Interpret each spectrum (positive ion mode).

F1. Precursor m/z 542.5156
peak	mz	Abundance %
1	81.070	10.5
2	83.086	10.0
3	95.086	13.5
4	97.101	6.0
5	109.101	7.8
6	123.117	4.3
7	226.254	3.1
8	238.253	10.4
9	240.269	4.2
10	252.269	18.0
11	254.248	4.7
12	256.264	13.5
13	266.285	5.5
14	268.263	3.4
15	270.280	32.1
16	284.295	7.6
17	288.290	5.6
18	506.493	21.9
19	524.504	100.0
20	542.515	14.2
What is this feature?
Likely formula C33H67NO4 ([M+H]+, ion C33H68NO4+). Likely class: Sphingolipids. RT = 617 s.
Peak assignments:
  81.070 C6H9+
  83.086 C6H11+
  95.086 C7H11+
  97.101 C7H13+
  109.101 C8H13+
  123.117 C9H15+
  238.253 C16H32N+
  240.269 C16H34N+
  252.269 C17H34N+
  254.248 C16H32NO+
  256.264 C16H34NO+
  266.285 C18H36N+
  270.280 C17H36NO+
  284.295 C18H38NO+
  288.290 C17H38NO2+
  506.493 C33H64NO2+ loss of 2 H2O
  524.504 C33H66NO3+ loss of H2O
  542.515 C33H68NO4+ (precursor)

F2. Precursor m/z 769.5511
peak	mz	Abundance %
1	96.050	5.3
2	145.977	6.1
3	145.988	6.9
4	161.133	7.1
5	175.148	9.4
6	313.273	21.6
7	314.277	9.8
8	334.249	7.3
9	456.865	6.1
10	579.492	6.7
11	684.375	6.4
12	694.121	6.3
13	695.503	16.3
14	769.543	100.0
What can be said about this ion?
Unknown. RT = 623 s

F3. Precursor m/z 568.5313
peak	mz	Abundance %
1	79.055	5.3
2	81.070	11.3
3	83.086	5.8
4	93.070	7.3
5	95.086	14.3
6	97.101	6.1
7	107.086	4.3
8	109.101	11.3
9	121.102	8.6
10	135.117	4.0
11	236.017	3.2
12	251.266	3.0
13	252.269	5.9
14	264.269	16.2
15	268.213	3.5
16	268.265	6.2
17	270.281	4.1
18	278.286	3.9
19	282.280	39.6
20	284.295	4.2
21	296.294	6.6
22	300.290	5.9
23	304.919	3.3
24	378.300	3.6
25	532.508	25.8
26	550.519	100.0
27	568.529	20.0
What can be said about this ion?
Likely formula C35H69NO4 ([M+H]+, ion C35H70NO4+). RT = 630 s.
Peak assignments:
  79.055 C6H7+
  81.070 C6H9+
  83.086 C6H11+
  93.070 C7H9+
  95.086 C7H11+
  97.101 C7H13+
  107.086 C8H11+
  109.101 C8H13+
  121.102 C9H13+
  135.117 C10H15+
  252.269 C17H34N+
  264.269 C18H34N+
  268.265 C17H34NO+
  282.280 C18H36NO+
  284.295 C18H38NO+
  296.294 C19H38NO+
  300.290 C18H38NO2+
  532.508 C35H66NO2+ loss of 2 H2O
  550.519 C35H68NO3+ loss of H2O
  568.529 C35H70NO4+ (precursor)

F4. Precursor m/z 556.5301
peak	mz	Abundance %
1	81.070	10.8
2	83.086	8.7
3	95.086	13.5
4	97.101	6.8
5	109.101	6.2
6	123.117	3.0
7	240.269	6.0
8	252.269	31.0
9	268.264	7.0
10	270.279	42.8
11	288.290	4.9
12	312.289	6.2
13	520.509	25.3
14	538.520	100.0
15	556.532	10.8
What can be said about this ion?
Likely formula C34H69NO4 ([M+H]+, ion C34H70NO4+). Likely class: Sphingolipids. RT = 636 s.
Peak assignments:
  81.070 C6H9+
  83.086 C6H11+
  95.086 C7H11+
  97.101 C7H13+
  109.101 C8H13+
  240.269 C16H34N+
  252.269 C17H34N+
  268.264 C17H34NO+
  270.279 C17H36NO+
  288.290 C17H38NO2+
  312.289 C19H38NO2+
  520.509 C34H66NO2+ loss of 2 H2O
  538.520 C34H68NO3+ loss of H2O
  556.532 C34H70NO4+ (precursor)

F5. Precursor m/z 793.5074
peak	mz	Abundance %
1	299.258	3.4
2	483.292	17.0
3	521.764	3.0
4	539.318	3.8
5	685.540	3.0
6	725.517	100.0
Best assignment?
Unknown. RT = 650 s

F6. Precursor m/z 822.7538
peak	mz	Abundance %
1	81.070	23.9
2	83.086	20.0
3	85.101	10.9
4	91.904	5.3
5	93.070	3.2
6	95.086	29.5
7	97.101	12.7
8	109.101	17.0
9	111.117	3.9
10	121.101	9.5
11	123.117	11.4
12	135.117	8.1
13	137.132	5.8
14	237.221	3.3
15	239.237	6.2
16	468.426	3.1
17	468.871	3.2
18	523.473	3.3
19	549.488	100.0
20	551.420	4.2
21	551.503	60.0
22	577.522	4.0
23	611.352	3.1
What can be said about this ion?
Level 3: TG 48:1 | C51H96O6 | [M+NH4]+. RT = 651 s.
Peak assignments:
  81.070 C6H9+
  83.086 C6H11+
  85.101 C6H13+
  95.086 C7H11+
  97.101 C7H13+
  109.101 C8H13+
  121.101 C9H13+
  123.117 C9H15+
  135.117 C10H15+
  137.132 C10H17+
  239.237 C16H31O+
  549.488 C35H65O4+
  551.503 C35H67O4+
  577.522 C37H69O4+

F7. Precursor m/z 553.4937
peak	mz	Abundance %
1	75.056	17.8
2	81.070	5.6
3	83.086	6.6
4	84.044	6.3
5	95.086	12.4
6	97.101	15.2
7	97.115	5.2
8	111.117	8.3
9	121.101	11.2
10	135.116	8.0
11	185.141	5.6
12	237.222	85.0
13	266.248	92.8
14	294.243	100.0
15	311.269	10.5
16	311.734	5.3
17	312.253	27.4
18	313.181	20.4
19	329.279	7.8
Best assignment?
Likely formula C33H64N2O4 ([M+H]+, ion C33H65N2O4+). RT = 663 s.
Peak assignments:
  75.056 C2H7N2O+
  81.070 C6H9+
  83.086 C6H11+
  84.044 C4H6NO+
  95.086 C7H11+
  97.101 C7H13+
  111.117 C8H15+
  121.101 C9H13+
  135.116 C10H15+
  237.222 C16H29O+
  266.248 C17H32NO+
  294.243 C18H32NO2+
  311.269 C18H35N2O2+
  312.253 C18H34NO3+
  329.279 C18H37N2O3+

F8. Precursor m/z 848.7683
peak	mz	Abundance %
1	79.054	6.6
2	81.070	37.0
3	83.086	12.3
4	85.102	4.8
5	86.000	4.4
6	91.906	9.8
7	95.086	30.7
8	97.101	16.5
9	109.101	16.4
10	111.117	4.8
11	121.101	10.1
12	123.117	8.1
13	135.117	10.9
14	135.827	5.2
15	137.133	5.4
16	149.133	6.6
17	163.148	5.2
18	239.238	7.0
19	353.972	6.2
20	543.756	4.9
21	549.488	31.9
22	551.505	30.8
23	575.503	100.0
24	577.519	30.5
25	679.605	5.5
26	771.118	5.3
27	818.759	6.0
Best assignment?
[M+NH4]+ of TG 50:2, C53H98O6 (rule-based lipid annotation). Sum composition; the individual chains are not resolved. RT = 674 s.
Peak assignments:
  79.054 C6H7+
  81.070 C6H9+
  83.086 C6H11+
  85.102 C6H13+
  95.086 C7H11+
  97.101 C7H13+
  109.101 C8H13+
  111.117 C8H15+
  121.101 C9H13+
  123.117 C9H15+
  135.117 C10H15+
  137.133 C10H17+
  149.133 C11H17+
  163.148 C12H19+
  239.238 C16H31O+
  549.488 C35H65O4+
  551.505 C35H67O4+
  575.503 C37H67O4+
  577.519 C37H69O4+
  818.759 C52H100NO5+ loss of CH2O

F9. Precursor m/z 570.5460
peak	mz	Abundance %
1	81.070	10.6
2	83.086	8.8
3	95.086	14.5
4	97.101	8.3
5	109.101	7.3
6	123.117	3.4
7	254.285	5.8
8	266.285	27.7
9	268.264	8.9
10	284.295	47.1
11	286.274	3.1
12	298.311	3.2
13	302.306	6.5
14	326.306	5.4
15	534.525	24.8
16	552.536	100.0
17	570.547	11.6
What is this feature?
Likely formula C35H71NO4 ([M+H]+, ion C35H72NO4+). RT = 675 s.
Peak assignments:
  81.070 C6H9+
  83.086 C6H11+
  95.086 C7H11+
  97.101 C7H13+
  109.101 C8H13+
  254.285 C17H36N+
  266.285 C18H36N+
  268.264 C17H34NO+
  284.295 C18H38NO+
  302.306 C18H40NO2+
  326.306 C20H40NO2+
  534.525 C35H68NO2+ loss of 2 H2O
  552.536 C35H70NO3+ loss of H2O
  570.547 C35H72NO4+ (precursor)

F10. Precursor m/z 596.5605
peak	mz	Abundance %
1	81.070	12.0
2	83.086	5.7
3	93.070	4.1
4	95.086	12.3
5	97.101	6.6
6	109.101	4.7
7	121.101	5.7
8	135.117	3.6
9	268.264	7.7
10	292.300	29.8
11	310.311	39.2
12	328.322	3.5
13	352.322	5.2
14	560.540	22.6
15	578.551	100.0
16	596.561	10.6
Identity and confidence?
[M+H]+ of Cer 37:1;O3, C37H73NO4. RT = 677 s.
Peak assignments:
  81.070 C6H9+
  83.086 C6H11+
  93.070 C7H9+
  95.086 C7H11+
  97.101 C7H13+
  109.101 C8H13+
  121.101 C9H13+
  268.264 C17H34NO+
  292.300 C20H38N+
  310.311 C20H40NO+
  352.322 C22H42NO2+
  560.540 C37H70NO2+ loss of 2 H2O
  578.551 C37H72NO3+ loss of H2O
  596.561 C37H74NO4+ (precursor)

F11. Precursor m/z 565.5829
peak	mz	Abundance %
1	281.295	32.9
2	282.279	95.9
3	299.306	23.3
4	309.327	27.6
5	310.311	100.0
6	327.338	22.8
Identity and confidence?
Unknown. RT = 678 s

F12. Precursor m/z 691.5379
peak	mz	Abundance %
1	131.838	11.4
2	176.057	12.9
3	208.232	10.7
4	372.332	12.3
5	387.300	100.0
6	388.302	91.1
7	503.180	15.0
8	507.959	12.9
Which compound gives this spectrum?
No annotation. RT = 678 s

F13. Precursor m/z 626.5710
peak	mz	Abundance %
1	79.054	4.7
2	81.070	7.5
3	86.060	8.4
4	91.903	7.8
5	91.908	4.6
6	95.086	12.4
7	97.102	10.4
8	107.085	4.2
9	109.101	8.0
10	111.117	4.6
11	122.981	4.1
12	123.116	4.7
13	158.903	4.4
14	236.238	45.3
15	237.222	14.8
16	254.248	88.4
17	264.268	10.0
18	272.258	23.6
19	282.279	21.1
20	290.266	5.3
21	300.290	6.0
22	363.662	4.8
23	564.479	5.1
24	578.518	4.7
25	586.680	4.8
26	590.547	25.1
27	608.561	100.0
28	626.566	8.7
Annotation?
[M+H]+ of Cer 38:1;O4, C38H75NO5. RT = 687 s.
Peak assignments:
  79.054 C6H7+
  81.070 C6H9+
  86.060 C4H8NO+
  95.086 C7H11+
  97.102 C7H13+
  107.085 C8H11+
  109.101 C8H13+
  111.117 C8H15+
  123.116 C9H15+
  236.238 C16H30N+
  237.222 C16H29O+
  254.248 C16H32NO+
  264.268 C18H34N+
  272.258 C16H34NO2+
  282.279 C18H36NO+
  300.290 C18H38NO2+
  608.561 C38H74NO4+ loss of H2O
  626.566 C38H76NO5+ (precursor)

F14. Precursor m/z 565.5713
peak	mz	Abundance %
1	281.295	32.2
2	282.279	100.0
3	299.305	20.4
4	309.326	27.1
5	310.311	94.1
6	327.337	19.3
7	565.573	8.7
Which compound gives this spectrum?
Not annotated. RT = 687 s

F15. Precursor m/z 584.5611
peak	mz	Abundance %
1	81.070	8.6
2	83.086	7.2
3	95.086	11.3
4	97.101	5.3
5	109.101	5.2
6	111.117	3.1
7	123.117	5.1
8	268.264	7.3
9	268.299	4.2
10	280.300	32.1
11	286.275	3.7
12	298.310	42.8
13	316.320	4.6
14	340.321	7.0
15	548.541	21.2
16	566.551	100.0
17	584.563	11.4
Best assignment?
Likely formula C36H73NO4 ([M+H]+, ion C36H74NO4+). Likely class: Sphingolipids. RT = 697 s.
Peak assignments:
  81.070 C6H9+
  83.086 C6H11+
  95.086 C7H11+
  97.101 C7H13+
  109.101 C8H13+
  123.117 C9H15+
  268.264 C17H34NO+
  280.300 C19H38N+
  298.310 C19H40NO+
  316.320 C19H42NO2+
  340.321 C21H42NO2+
  548.541 C36H70NO2+ loss of 2 H2O
  566.551 C36H72NO3+ loss of H2O
  584.563 C36H74NO4+ (precursor)

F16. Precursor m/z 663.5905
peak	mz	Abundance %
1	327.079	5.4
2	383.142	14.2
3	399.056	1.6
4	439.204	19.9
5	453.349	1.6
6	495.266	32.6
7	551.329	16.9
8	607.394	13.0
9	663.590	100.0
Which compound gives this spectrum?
No confident match or formula. RT = 704 s

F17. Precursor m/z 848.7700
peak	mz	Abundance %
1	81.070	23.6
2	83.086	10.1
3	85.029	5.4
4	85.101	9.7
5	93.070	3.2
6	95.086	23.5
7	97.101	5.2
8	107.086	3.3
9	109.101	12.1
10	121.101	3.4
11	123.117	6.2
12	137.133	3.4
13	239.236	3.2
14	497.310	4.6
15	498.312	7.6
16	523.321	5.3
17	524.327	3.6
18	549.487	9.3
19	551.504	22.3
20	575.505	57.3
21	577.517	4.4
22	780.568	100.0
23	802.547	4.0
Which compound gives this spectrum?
Level 3: TG 50:2 | C53H98O6 | [M+NH4]+. RT = 715 s.
Peak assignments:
  81.070 C6H9+
  83.086 C6H11+
  85.029 C4H5O2+
  85.101 C6H13+
  95.086 C7H11+
  97.101 C7H13+
  109.101 C8H13+
  123.117 C9H15+
  549.487 C35H65O4+
  551.504 C35H67O4+
  575.505 C37H67O4+
  577.517 C37H69O4+

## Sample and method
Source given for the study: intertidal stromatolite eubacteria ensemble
Mass spectrometer: Q Exactive
Preparation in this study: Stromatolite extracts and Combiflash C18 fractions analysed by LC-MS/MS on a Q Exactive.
Setting: intertidal pool
Study: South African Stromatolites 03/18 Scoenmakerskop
